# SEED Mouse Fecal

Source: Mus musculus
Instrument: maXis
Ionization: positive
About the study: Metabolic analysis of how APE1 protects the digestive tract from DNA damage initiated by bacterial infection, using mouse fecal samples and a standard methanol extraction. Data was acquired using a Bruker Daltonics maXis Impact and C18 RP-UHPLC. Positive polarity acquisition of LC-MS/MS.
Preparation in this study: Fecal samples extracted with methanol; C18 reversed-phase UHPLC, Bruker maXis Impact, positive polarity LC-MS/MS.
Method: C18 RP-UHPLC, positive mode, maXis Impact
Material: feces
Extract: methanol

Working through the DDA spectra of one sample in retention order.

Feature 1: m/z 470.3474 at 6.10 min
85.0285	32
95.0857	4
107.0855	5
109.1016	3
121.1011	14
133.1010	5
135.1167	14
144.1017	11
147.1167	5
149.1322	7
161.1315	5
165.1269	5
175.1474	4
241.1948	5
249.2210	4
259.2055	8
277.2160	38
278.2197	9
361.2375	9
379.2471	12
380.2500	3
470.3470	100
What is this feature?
CAR 19:2;O2, C26H47NO6, [M+H]+; acylcarnitine by its class-specific fragments. The places of the oxygens and of any double bond are not determined.
Assigned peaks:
470.3470: C26H48NO6+ (precursor)
277.2160: C18H29O2+
249.2210: C17H29O+
241.1948: C18H25+
175.1474: C13H19+
165.1269: C11H17O+
161.1315: C12H17+
149.1322: C11H17+
147.1167: C11H15+
144.1017: C7H14NO2+
135.1167: C10H15+
133.1010: C10H13+
121.1011: C9H13+
109.1016: C8H13+
107.0855: C8H11+
95.0857: C7H11+
85.0285: C4H5O2+

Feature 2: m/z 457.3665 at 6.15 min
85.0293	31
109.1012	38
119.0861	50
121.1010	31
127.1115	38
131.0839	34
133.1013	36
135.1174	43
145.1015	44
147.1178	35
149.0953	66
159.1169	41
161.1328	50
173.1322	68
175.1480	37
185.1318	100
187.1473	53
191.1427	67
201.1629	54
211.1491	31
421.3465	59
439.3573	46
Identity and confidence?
The ion is C30H49O3+.
Assigned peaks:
439.3573: C30H47O2+
421.3465: C30H45O+
211.1491: C16H19+
201.1629: C15H21+
191.1427: C13H19O+
187.1473: C14H19+
185.1318: C14H17+
175.1480: C13H19+
173.1322: C13H17+
161.1328: C12H17+
159.1169: C12H15+
149.0953: C10H13O+
145.1015: C11H13+
135.1174: C10H15+
133.1013: C10H13+
127.1115: C8H15O+
121.1010: C9H13+
119.0861: C9H11+
109.1012: C8H13+
85.0293: C4H5O2+

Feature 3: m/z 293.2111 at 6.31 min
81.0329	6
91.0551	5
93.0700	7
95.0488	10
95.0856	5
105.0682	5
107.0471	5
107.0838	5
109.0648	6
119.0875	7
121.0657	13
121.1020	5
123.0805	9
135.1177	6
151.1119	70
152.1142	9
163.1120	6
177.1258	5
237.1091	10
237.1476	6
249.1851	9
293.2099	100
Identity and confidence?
The ion is C18H29O3+.
Assigned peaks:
293.2099: C18H29O3+ (precursor)
249.1851: C16H25O2+
237.1476: C14H21O3+
163.1120: C11H15O+
151.1119: C10H15O+
135.1177: C10H15+
123.0805: C8H11O+
121.1020: C9H13+
121.0657: C8H9O+
109.0648: C7H9O+
95.0856: C7H11+
95.0488: C6H7O+
93.0700: C7H9+
91.0551: C7H7+
81.0329: C5H5O+

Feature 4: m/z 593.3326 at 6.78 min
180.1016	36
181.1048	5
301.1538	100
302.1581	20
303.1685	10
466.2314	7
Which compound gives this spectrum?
Likely formula C33H44N4O6 ([M+H]+, ion C33H45N4O6+). Class: Tetrapyrroles and derivatives.
Candidates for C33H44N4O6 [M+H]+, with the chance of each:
Urobilinogen, CCC1=C(C)C(Cc2[nH]c(Cc3[nH]c(CC4NC(=O)C(C)=C4CC)c(C)c3CCC(=O)O)c(CCC(=O)O)c2C)NC1=O (45%)
something else (55%)
Assigned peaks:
466.2314: C26H32N3O5+
303.1685: C17H23N2O3+
301.1538: C17H21N2O3+
180.1016: C10H14NO2+

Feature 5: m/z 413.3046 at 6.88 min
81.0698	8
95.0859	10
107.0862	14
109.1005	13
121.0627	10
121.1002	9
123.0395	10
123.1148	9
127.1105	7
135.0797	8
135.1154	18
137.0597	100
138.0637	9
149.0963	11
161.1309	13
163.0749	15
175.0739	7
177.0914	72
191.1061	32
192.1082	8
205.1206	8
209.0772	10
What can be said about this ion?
The ion is C27H41O3+.
Candidates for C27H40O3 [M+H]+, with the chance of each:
CC(=CCCC1(C)CCc2cc(O)cc(C)c2O1)CCC=C(C)CCC(=O)C(C)C (18%)
CC(=CCCC1(C)CCc2cc(O)cc(C)c2O1)CCCC(C)C(=O)C=CC(C)C (9%)
CC(C)=CC(O)CC(C)=CCCC(C)=CCCC1(C)CCc2cc(O)cc(C)c2O1 (6%)
CC(=CCCC1(C)CCc2cc(O)cc(C)c2O1)CCC=C(C)CCC1OC1(C)C (5%)
CC(=CCCC(C)=CCCC(C)=CCCC1(C)CCc2cc(O)cc(C)c2O1)CO (3%)
something else (59%)
Assigned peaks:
191.1061: C12H15O2+
177.0914: C11H13O2+
163.0749: C10H11O2+
149.0963: C10H13O+
137.0597: C8H9O2+
135.0797: C9H11O+
121.1002: C9H13+
109.1005: C8H13+
107.0862: C8H11+
95.0859: C7H11+
81.0698: C6H9+

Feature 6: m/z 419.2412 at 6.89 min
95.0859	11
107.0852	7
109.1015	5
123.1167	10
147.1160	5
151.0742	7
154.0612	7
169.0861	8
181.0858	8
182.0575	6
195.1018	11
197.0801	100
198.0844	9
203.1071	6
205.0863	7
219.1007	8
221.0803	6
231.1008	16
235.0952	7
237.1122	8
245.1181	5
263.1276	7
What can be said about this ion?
The ion is C24H35O6+.
Assigned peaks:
263.1276: C15H19O4+
245.1181: C15H17O3+
237.1122: C13H17O4+
235.0952: C13H15O4+
231.1008: C14H15O3+
221.0803: C12H13O4+
219.1007: C13H15O3+
205.0863: C12H13O3+
203.1071: C13H15O2+
197.0801: C10H13O4+
195.1018: C11H15O3+
181.0858: C10H13O3+
169.0861: C9H13O3+
147.1160: C11H15+
123.1167: C9H15+
109.1015: C8H13+
107.0852: C8H11+
95.0859: C7H11+

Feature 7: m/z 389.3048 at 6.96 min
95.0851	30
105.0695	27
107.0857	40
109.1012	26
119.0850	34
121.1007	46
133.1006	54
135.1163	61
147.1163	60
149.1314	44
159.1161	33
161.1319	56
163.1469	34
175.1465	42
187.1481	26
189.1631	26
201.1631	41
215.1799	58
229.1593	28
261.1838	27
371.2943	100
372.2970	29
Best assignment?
The ion is C25H41O3+.
Candidates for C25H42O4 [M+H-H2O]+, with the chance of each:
Methyl Deoxycholate, COC(=O)CCC(C)C1CCC2C3CCC4CC(O)CCC4(C)C3CC(O)C12C (23%)
COC1CCC2(C)C(CCC3C2CC(O)C2(C)C(C(C)CCC(=O)O)CCC32)C1 (3%)
something else (74%)
Assigned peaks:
371.2943: C25H39O2+
261.1838: C17H25O2+
229.1593: C16H21O+
215.1799: C16H23+
201.1631: C15H21+
189.1631: C14H21+
187.1481: C14H19+
161.1319: C12H17+
159.1161: C12H15+
149.1314: C11H17+
147.1163: C11H15+
135.1163: C10H15+
133.1006: C10H13+
121.1007: C9H13+
119.0850: C9H11+
109.1012: C8H13+
107.0857: C8H11+
105.0695: C8H9+
95.0851: C7H11+

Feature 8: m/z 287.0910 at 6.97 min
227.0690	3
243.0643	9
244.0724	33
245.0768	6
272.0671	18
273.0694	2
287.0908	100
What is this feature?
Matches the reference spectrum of Lichexanthone. Formula C16H14O5, ion [M+H]+, structure COc1cc(C)c2c(=O)c3c(O)cc(OC)cc3oc2c1. Stereochemistry is not determined.
Assigned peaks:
287.0908: C16H15O5+ (precursor)
272.0671: C15H12O5+•
244.0724: C14H12O4+•
243.0643: C14H11O4+
227.0690: C14H11O3+

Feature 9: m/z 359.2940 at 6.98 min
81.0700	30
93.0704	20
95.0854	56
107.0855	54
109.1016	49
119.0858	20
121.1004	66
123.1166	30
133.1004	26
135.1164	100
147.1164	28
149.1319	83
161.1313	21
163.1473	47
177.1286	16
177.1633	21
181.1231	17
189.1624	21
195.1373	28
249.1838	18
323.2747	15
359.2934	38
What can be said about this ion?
[M+H-H2O]+, C24H40O3, C(=O)(O)CCC(C)C1CCC2C3CCC4CC(O)CCC4(C)C3CCC12C, Lithocholic acid [level 2].
Assigned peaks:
359.2934: C24H39O2+ (precursor)
323.2747: C24H35+
249.1838: C16H25O2+
195.1373: C12H19O2+
181.1231: C11H17O2+
177.1633: C13H21+
163.1473: C12H19+
161.1313: C12H17+
149.1319: C11H17+
147.1164: C11H15+
135.1164: C10H15+
133.1004: C10H13+
123.1166: C9H15+
121.1004: C9H13+
119.0858: C9H11+
109.1016: C8H13+
107.0855: C8H11+
95.0854: C7H11+
93.0704: C7H9+
81.0700: C6H9+

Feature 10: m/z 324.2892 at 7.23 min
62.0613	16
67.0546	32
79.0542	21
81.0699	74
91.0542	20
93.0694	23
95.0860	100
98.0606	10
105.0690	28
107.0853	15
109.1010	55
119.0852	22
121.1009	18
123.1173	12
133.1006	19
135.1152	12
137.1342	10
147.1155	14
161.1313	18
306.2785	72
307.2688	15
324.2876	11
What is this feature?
The ion is C20H38NO2+.
Assigned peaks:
324.2876: C20H38NO2+ (precursor)
306.2785: C20H36NO+
133.1006: C10H13+
123.1173: C9H15+
121.1009: C9H13+
119.0852: C9H11+
109.1010: C8H13+
107.0853: C8H11+
105.0690: C8H9+
98.0606: C5H8NO+
95.0860: C7H11+
93.0694: C7H9+
91.0542: C7H7+
81.0699: C6H9+
79.0542: C6H7+
67.0546: C5H7+

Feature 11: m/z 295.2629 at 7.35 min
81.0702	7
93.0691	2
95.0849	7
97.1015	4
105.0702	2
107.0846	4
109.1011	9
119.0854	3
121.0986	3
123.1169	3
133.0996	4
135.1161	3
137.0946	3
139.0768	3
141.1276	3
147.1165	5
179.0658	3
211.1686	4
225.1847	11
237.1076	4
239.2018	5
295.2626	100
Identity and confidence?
The ion is C19H35O2+.
Assigned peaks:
295.2626: C19H35O2+ (precursor)
225.1847: C14H25O2+
211.1686: C13H23O2+
147.1165: C11H15+
141.1276: C9H17O+
135.1161: C10H15+
123.1169: C9H15+
119.0854: C9H11+
109.1011: C8H13+
107.0846: C8H11+
105.0702: C8H9+
97.1015: C7H13+
95.0849: C7H11+
93.0691: C7H9+
81.0702: C6H9+

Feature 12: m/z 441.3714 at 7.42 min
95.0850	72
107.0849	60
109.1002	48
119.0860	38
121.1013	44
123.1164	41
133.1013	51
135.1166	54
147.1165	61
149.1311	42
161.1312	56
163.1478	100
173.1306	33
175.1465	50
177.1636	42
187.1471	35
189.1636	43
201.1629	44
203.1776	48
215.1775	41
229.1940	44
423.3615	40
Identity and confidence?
The ion is C30H49O2+. Class: Prenol lipids.
Assigned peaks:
423.3615: C30H47O+
229.1940: C17H25+
201.1629: C15H21+
189.1636: C14H21+
187.1471: C14H19+
177.1636: C13H21+
163.1478: C12H19+
147.1165: C11H15+
135.1166: C10H15+
133.1013: C10H13+
123.1164: C9H15+
121.1013: C9H13+
119.0860: C9H11+
109.1002: C8H13+
107.0849: C8H11+
95.0850: C7H11+

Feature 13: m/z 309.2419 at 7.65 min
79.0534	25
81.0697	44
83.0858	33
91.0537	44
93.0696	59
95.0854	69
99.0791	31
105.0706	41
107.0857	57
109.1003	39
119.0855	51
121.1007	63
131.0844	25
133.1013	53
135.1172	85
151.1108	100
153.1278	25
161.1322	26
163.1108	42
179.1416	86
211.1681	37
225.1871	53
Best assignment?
The ion is C19H33O3+.
Assigned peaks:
211.1681: C13H23O2+
163.1108: C11H15O+
161.1322: C12H17+
153.1278: C10H17O+
151.1108: C10H15O+
135.1172: C10H15+
133.1013: C10H13+
121.1007: C9H13+
119.0855: C9H11+
109.1003: C8H13+
107.0857: C8H11+
105.0706: C8H9+
95.0854: C7H11+
93.0696: C7H9+
91.0537: C7H7+
83.0858: C6H11+
81.0697: C6H9+
79.0534: C6H7+

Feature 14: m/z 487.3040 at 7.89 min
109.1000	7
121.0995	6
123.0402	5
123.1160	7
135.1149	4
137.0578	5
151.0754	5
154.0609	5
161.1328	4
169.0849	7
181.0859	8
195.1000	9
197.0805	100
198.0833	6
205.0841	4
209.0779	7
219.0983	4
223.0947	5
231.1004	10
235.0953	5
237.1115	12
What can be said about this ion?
The ion is C29H43O6+.
Assigned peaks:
237.1115: C13H17O4+
235.0953: C13H15O4+
231.1004: C14H15O3+
197.0805: C10H13O4+
181.0859: C10H13O3+
169.0849: C9H13O3+
161.1328: C12H17+
151.0754: C9H11O2+
123.1160: C9H15+

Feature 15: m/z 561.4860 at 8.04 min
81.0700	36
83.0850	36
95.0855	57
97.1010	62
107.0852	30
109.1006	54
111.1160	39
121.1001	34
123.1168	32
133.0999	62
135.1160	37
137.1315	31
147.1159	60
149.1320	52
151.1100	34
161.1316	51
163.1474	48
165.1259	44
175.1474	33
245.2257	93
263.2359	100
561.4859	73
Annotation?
The ion is C36H65O4+.
Assigned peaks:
561.4859: C36H65O4+ (precursor)
263.2359: C18H31O+
245.2257: C18H29+
175.1474: C13H19+
163.1474: C12H19+
161.1316: C12H17+
149.1320: C11H17+
147.1159: C11H15+
137.1315: C10H17+
135.1160: C10H15+
123.1168: C9H15+
121.1001: C9H13+
111.1160: C8H15+
109.1006: C8H13+
107.0852: C8H11+
97.1010: C7H13+
95.0855: C7H11+
83.0850: C6H11+
81.0700: C6H9+

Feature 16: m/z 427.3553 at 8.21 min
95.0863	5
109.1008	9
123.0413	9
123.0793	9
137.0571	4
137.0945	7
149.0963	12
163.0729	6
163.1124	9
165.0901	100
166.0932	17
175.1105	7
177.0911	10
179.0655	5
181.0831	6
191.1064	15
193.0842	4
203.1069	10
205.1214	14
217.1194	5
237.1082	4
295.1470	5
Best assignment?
The ion is C29H47O2+. Class: Prenol lipids.
Candidates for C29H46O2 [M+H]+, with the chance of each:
CC(C)=CCCC(C)=CCCC(C)CCCC1(C)CCc2c(C)c(O)c(C)c(C)c2O1 (48%)
something else (52%)
Assigned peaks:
205.1214: C13H17O2+
203.1069: C13H15O2+
191.1064: C12H15O2+
177.0911: C11H13O2+
165.0901: C10H13O2+
163.1124: C11H15O+
149.0963: C10H13O+
109.1008: C8H13+
95.0863: C7H11+

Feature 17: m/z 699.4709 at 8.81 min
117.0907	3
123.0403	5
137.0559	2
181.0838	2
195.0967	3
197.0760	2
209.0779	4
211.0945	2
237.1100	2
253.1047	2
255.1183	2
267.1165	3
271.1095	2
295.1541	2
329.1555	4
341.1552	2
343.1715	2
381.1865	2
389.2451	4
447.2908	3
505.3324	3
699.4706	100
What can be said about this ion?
Not annotated.

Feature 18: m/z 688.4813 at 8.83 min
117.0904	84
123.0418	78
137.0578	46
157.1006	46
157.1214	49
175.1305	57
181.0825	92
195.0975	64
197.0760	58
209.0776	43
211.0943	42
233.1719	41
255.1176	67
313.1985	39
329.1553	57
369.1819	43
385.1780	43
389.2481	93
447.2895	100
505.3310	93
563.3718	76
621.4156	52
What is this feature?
No annotation.

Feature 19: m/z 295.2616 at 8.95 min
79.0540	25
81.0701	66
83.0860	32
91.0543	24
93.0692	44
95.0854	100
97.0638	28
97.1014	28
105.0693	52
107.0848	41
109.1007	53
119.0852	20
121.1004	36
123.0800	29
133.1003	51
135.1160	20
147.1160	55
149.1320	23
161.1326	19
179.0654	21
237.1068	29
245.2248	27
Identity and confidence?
The ion is C19H35O2+.
Assigned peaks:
245.2248: C18H29+
161.1326: C12H17+
149.1320: C11H17+
147.1160: C11H15+
135.1160: C10H15+
133.1003: C10H13+
123.0800: C8H11O+
121.1004: C9H13+
119.0852: C9H11+
109.1007: C8H13+
107.0848: C8H11+
105.0693: C8H9+
97.1014: C7H13+
97.0638: C6H9O+
95.0854: C7H11+
93.0692: C7H9+
91.0543: C7H7+
83.0860: C6H11+
81.0701: C6H9+
79.0540: C6H7+
